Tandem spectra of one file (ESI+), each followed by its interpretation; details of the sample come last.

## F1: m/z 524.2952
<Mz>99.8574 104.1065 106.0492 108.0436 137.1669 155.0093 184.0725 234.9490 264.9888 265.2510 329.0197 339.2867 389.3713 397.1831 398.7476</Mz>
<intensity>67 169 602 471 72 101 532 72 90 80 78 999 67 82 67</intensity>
<annotation>"" "C5H14NO+" "C3H8NO3+" "C6H6NO+" "" "C3H8O5P+" "C5H15NO4P+" "" "" "C18H33O+" "" "C21H39O3+" "" "" ""</annotation>
Result: [M+H]+ of LPS 18:1, C24H46NO9P. RT = 58 s

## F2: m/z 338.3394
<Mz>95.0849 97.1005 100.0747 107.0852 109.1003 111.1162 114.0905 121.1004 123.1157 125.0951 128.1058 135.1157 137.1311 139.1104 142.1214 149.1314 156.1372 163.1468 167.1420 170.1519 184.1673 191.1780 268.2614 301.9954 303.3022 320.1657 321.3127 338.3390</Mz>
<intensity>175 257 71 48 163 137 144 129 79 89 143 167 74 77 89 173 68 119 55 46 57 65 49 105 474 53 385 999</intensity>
<annotation>"C7H11+" "C7H13+" "C5H10NO+" "C8H11+" "C8H13+" "C8H15+" "C6H12NO+" "C9H13+" "C9H15+" "C8H13O+" "C7H14NO+" "C10H15+" "C10H17+" "C9H15O+" "C8H16NO+" "C11H17+" "C9H18NO+" "C12H19+" "C11H19O+" "C10H20NO+" "" "" "C17H34NO+ (C5H10 lost)" "" "C22H39+ (H2O + NH3 lost)" "" "C22H41O+ (NH3 lost)" "precursor"</annotation>
Result: Ion C22H44NO+, likely [M+H]+ of C22H43NO; structure open. Class: Fatty Acyls. RT = 61 s

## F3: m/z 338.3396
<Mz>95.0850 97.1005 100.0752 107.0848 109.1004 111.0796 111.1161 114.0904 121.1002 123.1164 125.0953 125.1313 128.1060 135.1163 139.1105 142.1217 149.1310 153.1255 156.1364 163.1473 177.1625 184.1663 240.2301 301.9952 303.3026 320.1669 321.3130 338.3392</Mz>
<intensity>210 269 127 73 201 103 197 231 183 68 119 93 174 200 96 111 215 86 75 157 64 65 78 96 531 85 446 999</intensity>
<annotation>"C7H11+" "C7H13+" "C5H10NO+" "C8H11+" "C8H13+" "C7H11O+" "C8H15+" "C6H12NO+" "C9H13+" "C9H15+" "C8H13O+" "C9H17+" "C7H14NO+" "C10H15+" "C9H15O+" "C8H16NO+" "C11H17+" "C10H17O+" "C9H18NO+" "C12H19+" "C13H21+" "" "C15H30NO+ (C7H14 lost)" "" "C22H39+ (H2O + NH3 lost)" "" "C22H41O+ (NH3 lost)" "precursor"</annotation>
Result: Ion C22H44NO+, likely [M+H]+ of C22H43NO; structure open. RT = 121 s

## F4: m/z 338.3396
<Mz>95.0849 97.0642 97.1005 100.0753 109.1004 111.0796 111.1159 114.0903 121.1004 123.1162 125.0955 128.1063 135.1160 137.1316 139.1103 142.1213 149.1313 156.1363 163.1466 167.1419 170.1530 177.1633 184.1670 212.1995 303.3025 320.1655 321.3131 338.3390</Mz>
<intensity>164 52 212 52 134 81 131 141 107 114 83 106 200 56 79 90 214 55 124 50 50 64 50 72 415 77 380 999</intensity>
<annotation>"C7H11+" "C6H9O+" "C7H13+" "C5H10NO+" "C8H13+" "C7H11O+" "C8H15+" "C6H12NO+" "C9H13+" "C9H15+" "C8H13O+" "C7H14NO+" "C10H15+" "C10H17+" "C9H15O+" "C8H16NO+" "C11H17+" "C9H18NO+" "C12H19+" "C11H19O+" "C10H20NO+" "C13H21+" "" "C13H26NO+" "C22H39+ (H2O + NH3 lost)" "" "C22H41O+ (NH3 lost)" "precursor"</annotation>
Result: Ion C22H44NO+, likely [M+H]+ of C22H43NO; structure open. RT = 186 s

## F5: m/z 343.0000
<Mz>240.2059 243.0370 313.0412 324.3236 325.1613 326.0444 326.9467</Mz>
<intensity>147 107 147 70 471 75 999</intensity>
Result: Unknown. RT = 208 s

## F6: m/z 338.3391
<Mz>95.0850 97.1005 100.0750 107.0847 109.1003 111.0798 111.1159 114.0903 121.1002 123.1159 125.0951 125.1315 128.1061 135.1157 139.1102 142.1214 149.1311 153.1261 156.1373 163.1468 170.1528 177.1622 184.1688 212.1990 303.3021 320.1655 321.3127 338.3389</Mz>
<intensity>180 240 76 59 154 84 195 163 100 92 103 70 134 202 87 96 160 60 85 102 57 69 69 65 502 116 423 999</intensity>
<annotation>"C7H11+" "C7H13+" "C5H10NO+" "C8H11+" "C8H13+" "C7H11O+" "C8H15+" "C6H12NO+" "C9H13+" "C9H15+" "C8H13O+" "C9H17+" "C7H14NO+" "C10H15+" "C9H15O+" "C8H16NO+" "C11H17+" "C10H17O+" "C9H18NO+" "C12H19+" "C10H20NO+" "C13H21+" "C11H22NO+" "C13H26NO+" "C22H39+ (H2O + NH3 lost)" "" "C22H41O+ (NH3 lost)" "precursor"</annotation>
Result: Ion C22H44NO+, likely [M+H]+ of C22H43NO; structure open. RT = 454 s

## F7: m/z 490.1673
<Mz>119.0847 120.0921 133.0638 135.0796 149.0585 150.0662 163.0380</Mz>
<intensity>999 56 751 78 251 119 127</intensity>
<annotation>"C9H11+" "" "C9H9O+" "C9H11O+" "C9H9O2+" "C9H10O2+•" "C9H7O3+"</annotation>
Result: Formula only (level 4): ion C24H28NO10+; adduct uncertain. RT = 535 s

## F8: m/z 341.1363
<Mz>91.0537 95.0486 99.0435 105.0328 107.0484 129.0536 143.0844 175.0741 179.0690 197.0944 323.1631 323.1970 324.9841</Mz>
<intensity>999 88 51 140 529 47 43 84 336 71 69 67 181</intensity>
<annotation>"C7H7+" "C6H7O+" "C5H7O2+" "C7H5O+" "C7H7O+" "C6H9O3+" "C11H11+" "C11H11O2+" "C10H11O3+" "C14H13O+" "" "" ""</annotation>
Result: Ion C20H21O5+, likely [M+H]+ of C20H20O5; structure open. RT = 617 s

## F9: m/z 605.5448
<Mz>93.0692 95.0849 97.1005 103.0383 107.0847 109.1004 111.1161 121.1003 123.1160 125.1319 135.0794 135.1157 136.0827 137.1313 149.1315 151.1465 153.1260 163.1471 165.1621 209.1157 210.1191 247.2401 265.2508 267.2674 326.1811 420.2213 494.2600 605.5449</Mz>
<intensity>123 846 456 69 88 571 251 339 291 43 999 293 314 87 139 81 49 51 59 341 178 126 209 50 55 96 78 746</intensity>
<annotation>"C7H9+" "C7H11+" "C7H13+" "C4H7O3+" "C8H11+" "C8H13+" "C8H15+" "C9H13+" "C9H15+" "C9H17+" "C9H11O+" "C10H15+" "" "C10H17+" "C11H17+" "C11H19+" "C10H17O+" "C12H19+" "C12H21+" "C12H17O3+" "" "C18H31+" "C18H33O+" "C18H35O+" "" "" "" "precursor"</annotation>
Result: The ion is C39H73O4+. RT = 669 s

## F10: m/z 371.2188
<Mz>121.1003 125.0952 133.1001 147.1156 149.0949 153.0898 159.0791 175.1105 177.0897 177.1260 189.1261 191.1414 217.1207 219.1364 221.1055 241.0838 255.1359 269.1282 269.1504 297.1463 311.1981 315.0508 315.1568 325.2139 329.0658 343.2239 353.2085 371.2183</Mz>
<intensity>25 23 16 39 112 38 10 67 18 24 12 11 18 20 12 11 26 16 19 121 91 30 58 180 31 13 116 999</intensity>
<annotation>"C9H13+" "C8H13O+" "C10H13+" "C11H15+" "C10H13O+" "C9H13O2+" "C11H11O+" "C12H15O+" "C11H13O2+" "C12H17O+" "C13H17O+" "C13H19O+" "C14H17O2+" "C14H19O2+" "" "C15H13O3+" "C17H19O2+" "" "C18H21O2+" "C19H21O3+ (C4H10O lost)" "C21H27O2+ (C2H4O2 lost)" "" "C19H23O4+ (C4H8 lost)" "C22H29O2+ (CH2O2 lost)" "" "C22H31O3+ (CO lost)" "C23H29O3+ (H2O lost)" "precursor"</annotation>
Result: The ion is C23H31O4+. RT = 762 s

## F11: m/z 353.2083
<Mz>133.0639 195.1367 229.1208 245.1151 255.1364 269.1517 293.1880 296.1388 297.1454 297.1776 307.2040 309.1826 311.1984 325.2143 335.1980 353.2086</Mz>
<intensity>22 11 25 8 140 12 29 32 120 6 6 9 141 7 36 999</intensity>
<annotation>"C9H9O+" "C12H19O2+" "C15H17O2+" "C15H17O3+" "C17H19O2+ (C6H10O lost)" "C18H21O2+ (C5H8O lost)" "C21H25O+ (C2H4O2 lost)" "C19H20O3+•" "C19H21O3+ (C4H8 lost)" "" "C22H27O+ (CH2O2 lost)" "C21H25O2+ (C2H4O lost)" "C21H27O2+ (C2H2O lost)" "C22H29O2+ (CO lost)" "C23H27O2+ (H2O lost)" "precursor"</annotation>
Result: The ion is C23H29O3+. RT = 806 s

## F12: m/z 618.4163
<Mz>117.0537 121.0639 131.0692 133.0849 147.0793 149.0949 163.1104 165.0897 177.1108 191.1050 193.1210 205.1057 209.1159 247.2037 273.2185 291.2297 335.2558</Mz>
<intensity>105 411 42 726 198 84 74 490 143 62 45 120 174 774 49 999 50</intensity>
<annotation>"C5H9O3+" "C8H9O+" "C6H11O3+" "C6H13O3+" "C10H11O+" "C10H13O+" "C11H15O+" "C10H13O2+" "C8H17O4+" "C12H15O2+" "C12H17O2+" "C9H17O5+" "C12H17O3+" "C17H27O+" "C19H29O+" "C19H31O2+" "C21H35O3+"</annotation>
Result: Ion C32H60NO10+, likely [M+NH4]+ of C32H56O10; structure open. RT = 947 s.
Chance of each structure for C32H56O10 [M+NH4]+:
CCCCCCCCCc1ccc(OCCOCCOCCOCCOCCOCCOCCOCCC(=O)O)cc1, p=0.48
CCCCCCCCCc1ccc(OCCOCCOCCOCCOCCOCCOCCOCC(=O)OC)cc1, p=0.06
something else, p=0.46

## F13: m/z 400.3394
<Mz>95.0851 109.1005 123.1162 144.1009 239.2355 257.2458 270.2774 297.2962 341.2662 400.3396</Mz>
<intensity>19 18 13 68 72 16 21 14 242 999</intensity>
<annotation>"" "" "" "C7H14NO2+" "C16H31O+" "C16H33O2+" "" "" "C20H37O4+ (C3H9N lost)" "precursor"</annotation>
Result: [M]+ of C23H46NO4. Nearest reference: CAR 16:0; the fit is partial. RT = 1039 s

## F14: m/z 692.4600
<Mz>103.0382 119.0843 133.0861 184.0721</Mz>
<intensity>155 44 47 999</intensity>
<annotation>"C4H7O3+" "C9H11+" "" "C5H15NO4P+"</annotation>
Result: The ion is best explained as C39H67NO7P+. RT = 1061 s

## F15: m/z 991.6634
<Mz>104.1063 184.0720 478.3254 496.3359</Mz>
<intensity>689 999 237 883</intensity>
<annotation>"C5H14NO+" "C5H15NO4P+" "C24H49NO6P+" "C24H51NO7P+"</annotation>
Result: The ion is C48H101N2O14P2+. RT = 1064 s

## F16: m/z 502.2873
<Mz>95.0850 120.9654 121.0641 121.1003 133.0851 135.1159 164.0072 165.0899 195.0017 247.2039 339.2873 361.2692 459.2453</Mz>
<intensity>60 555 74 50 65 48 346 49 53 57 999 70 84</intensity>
<annotation>"C7H11+" "" "C8H9O+" "C9H13+" "C6H13O3+" "C10H15+" "C2H8NNaO4P+" "C10H13O2+" "C3H9NaO6P+" "C17H27O+" "C21H39O3+" "C21H38NaO3+" "C21H41NaO7P+ (C2H5N lost)"</annotation>
Result: Ion C23H46NNaO7P+, likely [M+Na]+ of C23H46NO7P; structure open. Class: Glycerophospholipids. RT = 1091 s

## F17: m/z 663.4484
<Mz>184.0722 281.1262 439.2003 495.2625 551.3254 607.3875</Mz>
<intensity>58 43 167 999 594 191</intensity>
<annotation>"" "" "C26H32O4P+" "C30H40O4P+" "C34H48O4P+" "C38H56O4P+ (C4H8 lost)"</annotation>
Result: Putatively Tris(2,4-di-tert-butylphenyl)phosphate (C42H63O4P, [M+H]+): CC(C)(C)c1ccc(OP(=O)(Oc2ccc(C(C)(C)C)cc2C(C)(C)C)Oc2ccc(C(C)(C)C)cc2C(C)(C)C)c(C(C)(C)C)c1. RT = 1114 s

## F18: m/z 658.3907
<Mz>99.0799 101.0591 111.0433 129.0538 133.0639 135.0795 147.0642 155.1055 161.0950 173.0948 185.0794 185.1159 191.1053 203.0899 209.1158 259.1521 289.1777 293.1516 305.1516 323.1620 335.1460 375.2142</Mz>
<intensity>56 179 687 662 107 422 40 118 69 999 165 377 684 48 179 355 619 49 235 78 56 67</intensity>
<annotation>"C6H11O+" "C5H9O2+" "C6H7O2+" "C6H9O3+" "C9H9O+" "C9H11O+" "C6H11O4+" "C9H15O2+" "C11H13O+" "C12H13O+" "C9H13O4+" "C10H17O3+" "C12H15O2+" "C9H15O5+" "C12H17O3+" "C13H23O5+" "C18H25O3+" "C20H21O2+" "C21H21O2+" "C21H23O3+" "C18H23O6+" "C22H31O5+"</annotation>
Result: Ion C37H56NO9+, likely [M+NH4]+ of C37H52O9; structure open. Class: Benzene and substituted derivatives. RT = 1117 s

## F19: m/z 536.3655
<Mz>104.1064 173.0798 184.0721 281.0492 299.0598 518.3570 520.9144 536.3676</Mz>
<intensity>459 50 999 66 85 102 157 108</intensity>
<annotation>"C5H14NO+" "C8H13O4+" "C5H15NO4P+" "" "" "C27H53NO6P+ (H2O lost)" "" "precursor"</annotation>
Result: Lipid: LPC 19:1 (C27H54NO7P, [M+H]+). RT = 1204 s

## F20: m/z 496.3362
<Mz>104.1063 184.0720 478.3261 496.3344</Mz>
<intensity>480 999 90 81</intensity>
<annotation>"C5H14NO+" "C5H15NO4P+" "C24H49NO6P+ (H2O lost)" "precursor"</annotation>
Result: Lipid: LPC 16:0 (C24H50NO7P, [M+H]+). RT = 1216 s

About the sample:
Source: Homo sapiens
Acquired on: LTQ Orbitrap Velos
Preparation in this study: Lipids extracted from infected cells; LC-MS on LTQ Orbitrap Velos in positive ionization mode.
Material: cells
Time: 0 h post-infection
Treatment: mock infection
Dose: MOI 5
Strain: 2B4
Method: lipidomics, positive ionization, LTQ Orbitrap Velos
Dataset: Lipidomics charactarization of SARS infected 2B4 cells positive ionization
